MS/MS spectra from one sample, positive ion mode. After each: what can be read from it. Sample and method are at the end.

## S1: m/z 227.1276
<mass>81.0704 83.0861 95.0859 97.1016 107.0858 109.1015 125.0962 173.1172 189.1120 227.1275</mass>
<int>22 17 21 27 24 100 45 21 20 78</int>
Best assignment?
The ion is C12H19O4+. Estimated probability 0.99. Retention time: 262 s.
Peak formulas, by exact mass: m/z 81.0704 C6H9+; m/z 83.0861 C6H11+; m/z 95.0859 C7H11+; m/z 97.1016 C7H13+; m/z 107.0858 C8H11+; m/z 109.1015 C8H13+; m/z 125.0962 C8H13O+; m/z 173.1172 C9H17O3+ (C3H2O lost); m/z 189.1120 C9H17O4+ (C3H2 lost); m/z 227.1275 C12H19O4+ precursor

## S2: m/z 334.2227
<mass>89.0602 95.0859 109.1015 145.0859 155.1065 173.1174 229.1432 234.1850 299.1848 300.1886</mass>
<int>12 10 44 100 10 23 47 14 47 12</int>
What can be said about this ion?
Ion C16H32NO6+, likely [M+NH4]+ of C16H28O6; structure open. Estimated probability 0.96. Retention time: 263 s.
Peak formulas, by exact mass: m/z 89.0602 C4H9O2+; m/z 95.0859 C7H11+; m/z 109.1015 C8H13+; m/z 145.0859 C7H13O3+; m/z 155.1065 C9H15O2+; m/z 173.1174 C9H17O3+; m/z 229.1432 C12H21O4+; m/z 234.1850 C15H24NO+; m/z 299.1848 C16H27O5+ (H2O + NH3 lost)

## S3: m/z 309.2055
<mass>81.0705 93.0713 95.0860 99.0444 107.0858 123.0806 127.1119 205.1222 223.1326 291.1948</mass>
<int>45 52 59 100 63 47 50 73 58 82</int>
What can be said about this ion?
The ion is C18H29O4+. Estimated probability 0.99. Retention time: 264 s.
Peak formulas, by exact mass: m/z 81.0705 C6H9+; m/z 95.0860 C7H11+; m/z 99.0444 C5H7O2+; m/z 107.0858 C8H11+; m/z 127.1119 C8H15O+; m/z 205.1222 C13H17O2+; m/z 223.1326 C13H19O3+ (C5H10O lost); m/z 291.1948 C18H27O3+ (H2O lost)

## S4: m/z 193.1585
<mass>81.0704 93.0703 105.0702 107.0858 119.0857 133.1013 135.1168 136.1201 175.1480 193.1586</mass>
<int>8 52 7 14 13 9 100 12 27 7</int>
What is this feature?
The ion is C13H21O+. Estimated probability 1.00. Retention time: 267 s.
Peak formulas, by exact mass: m/z 81.0704 C6H9+; m/z 93.0703 C7H9+; m/z 105.0702 C8H9+ (C5H12O lost); m/z 107.0858 C8H11+ (C5H10O lost); m/z 119.0857 C9H11+ (C4H10O lost); m/z 133.1013 C10H13+ (C3H8O lost); m/z 135.1168 C10H15+ (C3H6O lost); m/z 175.1480 C13H19+ (H2O lost); m/z 193.1586 C13H21O+ precursor

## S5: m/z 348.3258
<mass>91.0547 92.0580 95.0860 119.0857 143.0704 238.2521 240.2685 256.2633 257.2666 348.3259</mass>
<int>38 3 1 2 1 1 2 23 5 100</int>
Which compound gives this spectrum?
The ion is C23H42NO+. Class: Benzene and substituted derivatives. Estimated probability 1.00. Retention time: 271 s.
Peak formulas, by exact mass: m/z 91.0547 C7H7+; m/z 119.0857 C9H11+; m/z 240.2685 C16H34N+; m/z 256.2633 C16H34NO+ (C7H8 lost); m/z 348.3259 C23H42NO+ precursor

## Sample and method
Source given for the study: environmental samples
MS platform: Q-Exactive
Preparation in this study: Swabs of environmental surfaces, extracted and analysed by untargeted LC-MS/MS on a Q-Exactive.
Setting: human habitat
Material: environmental swab
Study: MS Human Habitat Group 2
